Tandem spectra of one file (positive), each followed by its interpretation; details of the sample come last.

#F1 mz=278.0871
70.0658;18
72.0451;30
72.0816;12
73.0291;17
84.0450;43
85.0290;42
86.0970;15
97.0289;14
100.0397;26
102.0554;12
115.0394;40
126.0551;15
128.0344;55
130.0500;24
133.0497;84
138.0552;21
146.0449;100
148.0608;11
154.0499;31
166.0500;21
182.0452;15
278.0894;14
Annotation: Ion formula C10H16NO8+; adduct and structure open. (p = 0.97). Retention time: 422 s.
Assigned peaks: 278.0894 C10H16NO8+ precursor; 182.0452 C8H8NO4+; 166.0500 C8H8NO3+; 154.0499 C7H8NO3+; 148.0608 C5H10NO4+; 146.0449 C5H8NO4+; 138.0552 C7H8NO2+; 133.0497 C5H9O4+; 130.0500 C5H8NO3+; 128.0344 C5H6NO3+; 126.0551 C6H8NO2+; 115.0394 C5H7O3+; 102.0554 C4H8NO2+; 100.0397 C4H6NO2+; 97.0289 C5H5O2+; 86.0970 C5H12N+; 85.0290 C4H5O2+; 84.0450 C4H6NO+; 73.0291 C3H5O2+; 72.0816 C4H10N+; 72.0451 C3H6NO+; 70.0658 C4H8N+

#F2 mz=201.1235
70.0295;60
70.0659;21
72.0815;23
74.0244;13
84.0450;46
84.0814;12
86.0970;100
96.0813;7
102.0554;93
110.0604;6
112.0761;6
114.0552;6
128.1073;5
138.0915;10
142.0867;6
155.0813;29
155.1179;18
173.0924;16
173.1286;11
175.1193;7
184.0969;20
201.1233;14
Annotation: Ion formula C9H17N2O3+; adduct and structure open. (p = 0.97). Retention time: 431 s.
Assigned peaks: 201.1233 C9H17N2O3+ precursor; 184.0969 C9H14NO3+; 173.1286 C8H17N2O2+; 173.0924 C7H13N2O3+; 155.1179 C8H15N2O+; 155.0813 C7H11N2O2+; 142.0867 C7H12NO2+; 138.0915 C8H12NO+; 128.1073 C7H14NO+; 114.0552 C5H8NO2+; 112.0761 C6H10NO+; 110.0604 C6H8NO+; 102.0554 C4H8NO2+; 96.0813 C6H10N+; 86.0970 C5H12N+; 84.0814 C5H10N+; 84.0450 C4H6NO+; 74.0244 C2H4NO2+; 72.0815 C4H10N+; 70.0659 C4H8N+; 70.0295 C3H4NO+

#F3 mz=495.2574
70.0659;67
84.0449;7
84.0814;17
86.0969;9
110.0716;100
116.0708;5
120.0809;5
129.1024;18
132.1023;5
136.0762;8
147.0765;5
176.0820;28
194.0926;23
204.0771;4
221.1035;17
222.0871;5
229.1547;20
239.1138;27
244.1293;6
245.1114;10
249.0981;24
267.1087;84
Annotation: Likely formula C22H34N6O7 ([M+H]+, ion C22H35N6O7+). Class: Polypeptides. (p = 0.99). Retention time: 432 s.
Assigned peaks: 267.1087 C11H15N4O4+; 245.1114 C8H15N5O4+•; 244.1293 C10H18N3O4+; 229.1547 C11H21N2O3+; 222.0871 C10H12N3O3+; 221.1035 C10H13N4O2+; 204.0771 C10H10N3O2+; 194.0926 C9H12N3O2+; 176.0820 C9H10N3O+; 147.0765 C5H11N2O3+; 136.0762 C8H10NO+; 132.1023 C6H14NO2+; 129.1024 C6H13N2O+; 120.0809 C8H10N+; 116.0708 C5H10NO2+; 110.0716 C5H8N3+; 86.0969 C5H12N+; 84.0814 C5H10N+; 84.0449 C4H6NO+; 70.0659 C4H8N+

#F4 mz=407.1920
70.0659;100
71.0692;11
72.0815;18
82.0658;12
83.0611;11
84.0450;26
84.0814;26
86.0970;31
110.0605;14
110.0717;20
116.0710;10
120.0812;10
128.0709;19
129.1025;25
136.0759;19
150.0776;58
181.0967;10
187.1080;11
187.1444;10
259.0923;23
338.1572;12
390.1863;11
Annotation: Likely formula C19H26N4O6 ([M+H]+, ion C19H27N4O6+). (p = 0.91). Retention time: 433 s.
Candidates for C19H26N4O6 [M+H]+, with the chance of each: 0.19 Gln-Pro-Tyr, NC(=O)CCC(N)C(=O)N1CCCC1C(=O)NC(Cc1ccc(O)cc1)C(=O)O; 0.81 other
Assigned peaks: 259.0923 C10H15N2O6+; 187.1444 C9H19N2O2+; 187.1080 C8H15N2O3+; 181.0967 C9H13N2O2+; 136.0759 C8H10NO+; 129.1025 C6H13N2O+; 128.0709 C6H10NO2+; 120.0812 C8H10N+; 116.0710 C5H10NO2+; 110.0717 C5H8N3+; 110.0605 C6H8NO+; 86.0970 C5H12N+; 84.0814 C5H10N+; 84.0450 C4H6NO+; 83.0611 C4H7N2+; 82.0658 C5H8N+; 72.0815 C4H10N+; 70.0659 C4H8N+

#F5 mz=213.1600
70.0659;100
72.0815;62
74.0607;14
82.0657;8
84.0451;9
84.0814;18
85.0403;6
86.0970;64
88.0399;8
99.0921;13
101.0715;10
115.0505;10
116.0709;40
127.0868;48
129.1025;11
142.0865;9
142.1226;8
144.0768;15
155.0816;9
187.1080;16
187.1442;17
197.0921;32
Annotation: Ion formula C11H21N2O2+; adduct and structure open. (p = 0.91). Retention time: 435 s.
Assigned peaks: 187.1442 C9H19N2O2+; 155.0816 C7H11N2O2+; 142.1226 C8H16NO+; 142.0865 C7H12NO2+; 129.1025 C6H13N2O+; 127.0868 C6H11N2O+; 116.0709 C5H10NO2+; 115.0505 C4H7N2O2+; 101.0715 C4H9N2O+; 99.0921 C5H11N2+; 88.0399 C3H6NO2+; 86.0970 C5H12N+; 85.0403 C3H5N2O+; 84.0814 C5H10N+; 84.0451 C4H6NO+; 82.0657 C5H8N+; 74.0607 C3H8NO+; 72.0815 C4H10N+; 70.0659 C4H8N+

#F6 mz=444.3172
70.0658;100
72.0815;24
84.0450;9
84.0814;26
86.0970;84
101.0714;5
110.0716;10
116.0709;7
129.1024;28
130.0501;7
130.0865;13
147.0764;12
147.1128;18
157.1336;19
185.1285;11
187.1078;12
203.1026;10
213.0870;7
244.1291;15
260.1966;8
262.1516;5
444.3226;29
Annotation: Likely formula C21H41N5O5 ([M+H]+, ion C21H42N5O5+). Class: Polypeptides. (p = 0.96). Retention time: 443 s.
Assigned peaks: 444.3226 C21H42N5O5+ precursor; 262.1516 C9H20N5O4+; 260.1966 C12H26N3O3+; 244.1291 C10H18N3O4+; 213.0870 C9H13N2O4+; 203.1026 C8H15N2O4+; 187.1078 C8H15N2O3+; 185.1285 C9H17N2O2+; 157.1336 C8H17N2O+; 147.1128 C6H15N2O2+; 147.0764 C5H11N2O3+; 130.0865 C6H12NO2+; 130.0501 C5H8NO3+; 129.1024 C6H13N2O+; 116.0709 C5H10NO2+; 110.0716 C5H8N3+; 101.0714 C4H9N2O+; 86.0970 C5H12N+; 84.0814 C5H10N+; 84.0450 C4H6NO+; 72.0815 C4H10N+; 70.0658 C4H8N+

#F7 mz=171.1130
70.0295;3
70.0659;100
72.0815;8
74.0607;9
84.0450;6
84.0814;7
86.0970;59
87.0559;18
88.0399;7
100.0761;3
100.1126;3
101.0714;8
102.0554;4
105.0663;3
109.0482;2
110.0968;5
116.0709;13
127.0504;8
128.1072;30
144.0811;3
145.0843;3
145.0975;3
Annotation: Ion formula C8H15N2O2+; adduct and structure open. (p = 0.99). Retention time: 445 s.
Assigned peaks: 128.1072 C7H14NO+; 127.0504 C5H7N2O2+; 116.0709 C5H10NO2+; 110.0968 C7H12N+; 101.0714 C4H9N2O+; 88.0399 C3H6NO2+; 87.0559 C3H7N2O+; 86.0970 C5H12N+; 84.0814 C5H10N+; 84.0450 C4H6NO+; 74.0607 C3H8NO+; 72.0815 C4H10N+; 70.0659 C4H8N+

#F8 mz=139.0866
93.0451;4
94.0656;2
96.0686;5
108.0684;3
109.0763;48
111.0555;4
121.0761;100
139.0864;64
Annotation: Likely formula C7H10N2O ([M+H]+, ion C7H11N2O+). (p = 0.93). Retention time: 448 s.
Candidates for C7H10N2O [M+H]+, with the chance of each: 0.30 2-(3-methylpyrazin-2-yl)ethanol, Cc1nccnc1CCO; 0.21 2-(6-methylpyrazin-2-yl)ethanol, Cc1cncc(CCO)n1; 0.05 2-(5-methylpyrazin-2-yl)ethanol, Cc1cnc(CCO)cn1; 0.03 3-(2-methyl-1H-imidazol-5-yl)prop-2-en-1-ol, Cc1ncc(C=CCO)[nH]1; 0.41 other
Assigned peaks: 139.0864 C7H11N2O+ precursor; 121.0761 C7H9N2+; 109.0763 C6H9N2+

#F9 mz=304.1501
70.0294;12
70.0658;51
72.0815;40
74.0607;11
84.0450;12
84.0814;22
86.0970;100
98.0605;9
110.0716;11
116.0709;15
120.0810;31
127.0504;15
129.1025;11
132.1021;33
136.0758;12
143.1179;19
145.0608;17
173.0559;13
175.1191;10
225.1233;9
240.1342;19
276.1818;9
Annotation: Likely formula C12H21N3O6 ([M+H]+, ion C12H22N3O6+). (p = 0.97). Retention time: 451 s.
Assigned peaks: 240.1342 C11H18N3O3+; 225.1233 C11H17N2O3+; 173.0559 C6H9N2O4+; 145.0608 C5H9N2O3+; 143.1179 C7H15N2O+; 136.0758 C8H10NO+; 132.1021 C6H14NO2+; 129.1025 C6H13N2O+; 127.0504 C5H7N2O2+; 120.0810 C8H10N+; 116.0709 C5H10NO2+; 110.0716 C5H8N3+; 98.0605 C5H8NO+; 86.0970 C5H12N+; 84.0814 C5H10N+; 84.0450 C4H6NO+; 74.0607 C3H8NO+; 72.0815 C4H10N+; 70.0658 C4H8N+; 70.0294 C3H4NO+

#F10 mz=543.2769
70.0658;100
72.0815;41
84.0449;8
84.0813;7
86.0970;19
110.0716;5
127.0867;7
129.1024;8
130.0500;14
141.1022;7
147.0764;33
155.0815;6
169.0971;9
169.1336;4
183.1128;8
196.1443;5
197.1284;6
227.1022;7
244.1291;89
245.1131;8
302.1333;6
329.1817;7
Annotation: Likely formula C23H38N6O9 ([M+H]+, ion C23H39N6O9+). Class: Polypeptides. (p = 0.92). Retention time: 454 s.
Candidates for C23H38N6O9 [M+H]+, with the chance of each: 0.11 CC(C)CC(NC(=O)C(C)NC(=O)C(N)CC(N)=O)C(=O)N1CCCC1C(=O)NC(CCC(=O)O)C(=O)O; 0.89 other
Assigned peaks: 245.1131 C10H17N2O5+; 244.1291 C10H18N3O4+; 227.1022 C10H15N2O4+; 197.1284 C10H17N2O2+; 196.1443 C10H18N3O+; 183.1128 C9H15N2O2+; 169.1336 C9H17N2O+; 169.0971 C8H13N2O2+; 155.0815 C7H11N2O2+; 147.0764 C5H11N2O3+; 141.1022 C7H13N2O+; 130.0500 C5H8NO3+; 129.1024 C6H13N2O+; 127.0867 C6H11N2O+; 110.0716 C5H8N3+; 86.0970 C5H12N+; 84.0813 C5H10N+; 84.0449 C4H6NO+; 72.0815 C4H10N+; 70.0658 C4H8N+

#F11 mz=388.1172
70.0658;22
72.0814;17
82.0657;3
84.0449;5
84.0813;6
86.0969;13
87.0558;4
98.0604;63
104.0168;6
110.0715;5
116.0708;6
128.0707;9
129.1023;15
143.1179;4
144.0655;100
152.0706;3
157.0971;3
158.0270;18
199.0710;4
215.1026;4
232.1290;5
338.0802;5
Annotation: Likely formula C15H21N3O7S ([M+H]+, ion C15H22N3O7S+). (p = 0.98). Retention time: 454 s.
Assigned peaks: 338.0802 C14H16N3O5S+; 232.1290 C9H18N3O4+; 158.0270 C6H8NO2S+; 144.0655 C6H10NO3+; 129.1023 C6H13N2O+; 128.0707 C6H10NO2+; 116.0708 C5H10NO2+; 110.0715 C5H8N3+; 104.0168 C3H6NOS+; 98.0604 C5H8NO+; 86.0969 C5H12N+; 84.0813 C5H10N+; 84.0449 C4H6NO+; 72.0814 C4H10N+; 70.0658 C4H8N+

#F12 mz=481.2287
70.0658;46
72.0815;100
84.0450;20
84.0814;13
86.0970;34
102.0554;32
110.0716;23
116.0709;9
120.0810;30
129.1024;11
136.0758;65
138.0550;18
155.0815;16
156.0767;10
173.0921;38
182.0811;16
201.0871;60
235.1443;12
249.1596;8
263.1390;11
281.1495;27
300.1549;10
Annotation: Likely formula C22H32N4O8 ([M+H]+, ion C22H33N4O8+). (p = 1.00). Retention time: 456 s.
Assigned peaks: 281.1495 C14H21N2O4+; 263.1390 C14H19N2O3+; 249.1596 C14H21N2O2+; 235.1443 C13H19N2O2+; 201.0871 C8H13N2O4+; 182.0811 C9H12NO3+; 173.0921 C7H13N2O3+; 156.0767 C6H10N3O2+; 155.0815 C7H11N2O2+; 138.0550 C7H8NO2+; 136.0758 C8H10NO+; 129.1024 C6H13N2O+; 120.0810 C8H10N+; 116.0709 C5H10NO2+; 110.0716 C5H8N3+; 102.0554 C4H8NO2+; 86.0970 C5H12N+; 84.0814 C5H10N+; 84.0450 C4H6NO+; 72.0815 C4H10N+; 70.0658 C4H8N+

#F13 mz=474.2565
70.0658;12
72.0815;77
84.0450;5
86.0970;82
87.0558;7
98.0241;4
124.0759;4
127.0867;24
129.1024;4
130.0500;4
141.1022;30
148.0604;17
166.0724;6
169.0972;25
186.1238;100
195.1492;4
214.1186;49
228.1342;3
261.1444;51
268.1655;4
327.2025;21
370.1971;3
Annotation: Likely formula C20H35N5O8 ([M+H]+, ion C20H36N5O8+). Class: Polypeptides. (p = 0.97). Retention time: 459 s.
Assigned peaks: 261.1444 C11H21N2O5+; 214.1186 C9H16N3O3+; 195.1492 C11H19N2O+; 186.1238 C8H16N3O2+; 169.0972 C8H13N2O2+; 166.0724 C6H8N5O+; 148.0604 C5H10NO4+; 141.1022 C7H13N2O+; 129.1024 C6H13N2O+; 127.0867 C6H11N2O+; 87.0558 C3H7N2O+; 86.0970 C5H12N+; 84.0450 C4H6NO+; 72.0815 C4H10N+; 70.0658 C4H8N+

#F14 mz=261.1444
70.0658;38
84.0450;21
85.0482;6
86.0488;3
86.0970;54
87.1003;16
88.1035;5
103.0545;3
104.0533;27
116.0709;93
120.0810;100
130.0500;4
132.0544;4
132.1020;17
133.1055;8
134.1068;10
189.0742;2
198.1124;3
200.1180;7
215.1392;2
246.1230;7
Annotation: Ion formula C11H21N2O5+; adduct and structure open. (p = 0.98). Retention time: 460 s.
Assigned peaks: 132.1020 C6H14NO2+; 120.0810 C8H10N+; 116.0709 C5H10NO2+; 86.0970 C5H12N+; 84.0450 C4H6NO+; 70.0658 C4H8N+

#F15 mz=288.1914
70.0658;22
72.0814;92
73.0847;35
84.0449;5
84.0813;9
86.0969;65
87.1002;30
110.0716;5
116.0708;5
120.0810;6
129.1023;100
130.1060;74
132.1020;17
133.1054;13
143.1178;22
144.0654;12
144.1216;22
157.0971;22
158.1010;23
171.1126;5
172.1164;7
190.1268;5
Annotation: Likely formula C13H25N3O4 ([M+H]+, ion C13H26N3O4+). Class: Carboxylic acids and derivatives. (p = 0.92). Retention time: 464 s.
Candidates for C13H25N3O4 [M+H]+, with the chance of each: 0.31 Gly-Val-Leu, CC(C)CC(NC(=O)C(NC(=O)CN)C(C)C)C(=O)O; 0.07 Gly-Val-Ile, CCC(C)C(NC(=O)C(NC(=O)CN)C(C)C)C(=O)O; 0.62 other
Assigned peaks: 171.1126 C8H15N2O2+; 157.0971 C7H13N2O2+; 144.0654 C6H10NO3+; 143.1178 C7H15N2O+; 132.1020 C6H14NO2+; 129.1023 C6H13N2O+; 120.0810 C8H10N+; 116.0708 C5H10NO2+; 110.0716 C5H8N3+; 86.0969 C5H12N+; 84.0813 C5H10N+; 84.0449 C4H6NO+; 72.0814 C4H10N+; 70.0658 C4H8N+

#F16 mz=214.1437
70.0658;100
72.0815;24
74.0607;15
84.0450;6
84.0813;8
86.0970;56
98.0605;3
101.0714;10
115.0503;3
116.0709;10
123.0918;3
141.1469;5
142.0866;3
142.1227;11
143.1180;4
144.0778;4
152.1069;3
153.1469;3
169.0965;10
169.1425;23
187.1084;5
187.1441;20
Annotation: Likely formula C11H19NO3 ([M+H]+, ion C11H20NO3+). (p = 0.94). Retention time: 464 s.
Assigned peaks: 142.1227 C8H16NO+; 116.0709 C5H10NO2+; 86.0970 C5H12N+; 84.0813 C5H10N+; 84.0450 C4H6NO+; 74.0607 C3H8NO+; 72.0815 C4H10N+; 70.0658 C4H8N+

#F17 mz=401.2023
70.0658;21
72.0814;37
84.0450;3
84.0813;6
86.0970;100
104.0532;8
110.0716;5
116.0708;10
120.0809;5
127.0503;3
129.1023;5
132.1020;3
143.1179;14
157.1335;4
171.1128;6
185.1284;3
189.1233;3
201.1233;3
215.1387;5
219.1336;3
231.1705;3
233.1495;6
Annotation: Likely formula C17H28N4O7 ([M+H]+, ion C17H29N4O7+). (p = 0.95). Retention time: 466 s.
Assigned peaks: 233.1495 C10H21N2O4+; 215.1387 C10H19N2O3+; 171.1128 C8H15N2O2+; 157.1335 C8H17N2O+; 143.1179 C7H15N2O+; 129.1023 C6H13N2O+; 120.0809 C8H10N+; 116.0708 C5H10NO2+; 110.0716 C5H8N3+; 86.0970 C5H12N+; 84.0813 C5H10N+; 72.0814 C4H10N+; 70.0658 C4H8N+

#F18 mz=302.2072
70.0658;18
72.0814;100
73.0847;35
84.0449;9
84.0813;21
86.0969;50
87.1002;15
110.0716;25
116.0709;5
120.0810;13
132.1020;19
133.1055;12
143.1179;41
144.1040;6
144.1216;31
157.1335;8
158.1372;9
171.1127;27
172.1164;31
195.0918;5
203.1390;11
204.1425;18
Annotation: Likely formula C14H27N3O4 ([M+H]+, ion C14H28N3O4+). (p = 0.93). Retention time: 466 s.
Candidates for C14H27N3O4 [M+H]+, with the chance of each: 0.08 Ala-Ile-Val, CCC(C)C(NC(=O)C(C)N)C(=O)NC(C(=O)O)C(C)C; 0.07 Ala-Val-Ile, CCC(C)C(NC(=O)C(NC(=O)C(C)N)C(C)C)C(=O)O; 0.85 other
Assigned peaks: 203.1390 C9H19N2O3+; 171.1127 C8H15N2O2+; 157.1335 C8H17N2O+; 143.1179 C7H15N2O+; 132.1020 C6H14NO2+; 120.0810 C8H10N+; 116.0709 C5H10NO2+; 110.0716 C5H8N3+; 86.0969 C5H12N+; 84.0813 C5H10N+; 84.0449 C4H6NO+; 72.0814 C4H10N+; 70.0658 C4H8N+

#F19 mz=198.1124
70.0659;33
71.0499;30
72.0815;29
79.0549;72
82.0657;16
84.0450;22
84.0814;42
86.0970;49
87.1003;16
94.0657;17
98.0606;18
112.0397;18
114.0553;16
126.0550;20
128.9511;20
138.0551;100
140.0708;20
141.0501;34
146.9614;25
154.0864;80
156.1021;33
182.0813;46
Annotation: Ion formula C10H16NO3+; adduct and structure open. (p = 0.99). Retention time: 470 s.
Assigned peaks: 182.0813 C9H12NO3+; 156.1021 C8H14NO2+; 154.0864 C8H12NO2+; 140.0708 C7H10NO2+; 138.0551 C7H8NO2+; 126.0550 C6H8NO2+; 114.0553 C5H8NO2+; 112.0397 C5H6NO2+; 98.0606 C5H8NO+; 94.0657 C6H8N+; 86.0970 C5H12N+; 84.0814 C5H10N+; 84.0450 C4H6NO+; 82.0657 C5H8N+; 79.0549 C6H7+; 72.0815 C4H10N+; 71.0499 C4H7O+; 70.0659 C4H8N+

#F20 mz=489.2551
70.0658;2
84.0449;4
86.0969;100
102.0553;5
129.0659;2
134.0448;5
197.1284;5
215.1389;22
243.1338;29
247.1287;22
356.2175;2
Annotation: Ion formula C21H37N4O9+; adduct and structure open. Class: Polypeptides. (p = 1.00). Retention time: 471 s.
Assigned peaks: 247.1287 C10H19N2O5+; 243.1338 C11H19N2O4+; 215.1389 C10H19N2O3+; 197.1284 C10H17N2O2+; 134.0448 C4H8NO4+; 102.0553 C4H8NO2+; 86.0969 C5H12N+

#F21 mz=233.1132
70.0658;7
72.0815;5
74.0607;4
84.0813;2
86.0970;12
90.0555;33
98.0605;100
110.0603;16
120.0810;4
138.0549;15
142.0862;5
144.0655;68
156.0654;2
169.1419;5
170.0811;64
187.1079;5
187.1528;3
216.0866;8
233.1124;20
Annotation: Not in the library, but it fragments like Gamma-Glutamylalanine (CC(NC(=O)CCC(N)C(=O)O)C(=O)O) offset by +14.0157 = +CH2. So [M+H]+ of C9H16N2O5. Treat the relationship as a lead only. Retention time: 478 s.
Assigned peaks: 233.1124 C9H17N2O5+ precursor; 216.0866 C9H14NO5+; 187.1079 C8H15N2O3+; 170.0811 C8H12NO3+; 156.0654 C7H10NO3+; 144.0655 C6H10NO3+; 142.0862 C7H12NO2+; 110.0603 C6H8NO+; 98.0605 C5H8NO+; 90.0555 C3H8NO2+; 84.0813 C5H10N+; 70.0658 C4H8N+

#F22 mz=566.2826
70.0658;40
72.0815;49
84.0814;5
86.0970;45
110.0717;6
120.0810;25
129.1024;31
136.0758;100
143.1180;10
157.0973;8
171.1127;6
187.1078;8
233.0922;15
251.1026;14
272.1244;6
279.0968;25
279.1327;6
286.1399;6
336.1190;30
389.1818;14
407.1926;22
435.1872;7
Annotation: Likely formula C26H39N5O9 ([M+H]+, ion C26H40N5O9+). (p = 0.93). Retention time: 484 s.
Assigned peaks: 435.1872 C20H27N4O7+; 407.1926 C19H27N4O6+; 336.1190 C15H18N3O6+; 286.1399 C12H20N3O5+; 279.0968 C11H13N5O4+•; 272.1244 C11H18N3O5+; 251.1026 C12H15N2O4+; 233.0922 C12H13N2O3+; 187.1078 C8H15N2O3+; 171.1127 C8H15N2O2+; 157.0973 C7H13N2O2+; 143.1180 C7H15N2O+; 136.0758 C8H10NO+; 129.1024 C6H13N2O+; 120.0810 C8H10N+; 110.0717 C5H8N3+; 86.0970 C5H12N+; 84.0814 C5H10N+; 72.0815 C4H10N+; 70.0658 C4H8N+

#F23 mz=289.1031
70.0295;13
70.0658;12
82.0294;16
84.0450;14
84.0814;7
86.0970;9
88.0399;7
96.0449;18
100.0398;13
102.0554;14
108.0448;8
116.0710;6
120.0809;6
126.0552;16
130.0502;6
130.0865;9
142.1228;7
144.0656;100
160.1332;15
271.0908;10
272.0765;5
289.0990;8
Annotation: Ion formula C11H17N2O7+; adduct and structure open. (p = 0.99). Retention time: 486 s.
Assigned peaks: 272.0765 C11H14NO7+; 144.0656 C6H10NO3+; 142.1228 C8H16NO+; 130.0865 C6H12NO2+; 130.0502 C5H8NO3+; 126.0552 C6H8NO2+; 120.0809 C8H10N+; 116.0710 C5H10NO2+; 108.0448 C6H6NO+; 102.0554 C4H8NO2+; 100.0398 C4H6NO2+; 96.0449 C5H6NO+; 88.0399 C3H6NO2+; 86.0970 C5H12N+; 84.0814 C5H10N+; 84.0450 C4H6NO+; 82.0294 C4H4NO+; 70.0658 C4H8N+; 70.0295 C3H4NO+

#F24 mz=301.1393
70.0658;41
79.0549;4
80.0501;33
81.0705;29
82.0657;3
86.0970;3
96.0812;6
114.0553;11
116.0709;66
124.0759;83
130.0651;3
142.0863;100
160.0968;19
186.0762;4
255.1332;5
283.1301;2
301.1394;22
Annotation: Ion formula C13H21N2O6+; adduct and structure open. (p = 0.95). Retention time: 488 s.
Assigned peaks: 301.1394 C13H21N2O6+ precursor; 186.0762 C8H12NO4+; 160.0968 C7H14NO3+; 142.0863 C7H12NO2+; 124.0759 C7H10NO+; 116.0709 C5H10NO2+; 114.0553 C5H8NO2+; 96.0812 C6H10N+; 81.0705 C6H9+; 80.0501 C5H6N+; 70.0658 C4H8N+

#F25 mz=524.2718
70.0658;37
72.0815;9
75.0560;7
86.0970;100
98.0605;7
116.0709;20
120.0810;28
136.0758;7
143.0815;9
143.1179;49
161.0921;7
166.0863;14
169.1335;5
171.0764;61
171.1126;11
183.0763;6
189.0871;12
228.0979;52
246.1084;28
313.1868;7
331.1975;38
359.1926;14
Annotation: Likely formula C24H37N5O8 ([M+H]+, ion C24H38N5O8+). Class: Polypeptides. (p = 0.99). Retention time: 489 s.
Assigned peaks: 359.1926 C15H27N4O6+; 331.1975 C14H27N4O5+; 246.1084 C9H16N3O5+; 228.0979 C9H14N3O4+; 189.0871 C7H13N2O4+; 183.0763 C8H11N2O3+; 171.1126 C8H15N2O2+; 171.0764 C7H11N2O3+; 169.1335 C9H17N2O+; 166.0863 C9H12NO2+; 161.0921 C6H13N2O3+; 143.1179 C7H15N2O+; 143.0815 C6H11N2O2+; 136.0758 C8H10NO+; 120.0810 C8H10N+; 116.0709 C5H10NO2+; 98.0605 C5H8NO+; 86.0970 C5H12N+; 75.0560 C2H7N2O+; 72.0815 C4H10N+; 70.0658 C4H8N+

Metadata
Organism or sample type: Streptomyces clavuligerus
Strain: ATCC 27064
Project: Streptomyces clavuligerus Lab
Repository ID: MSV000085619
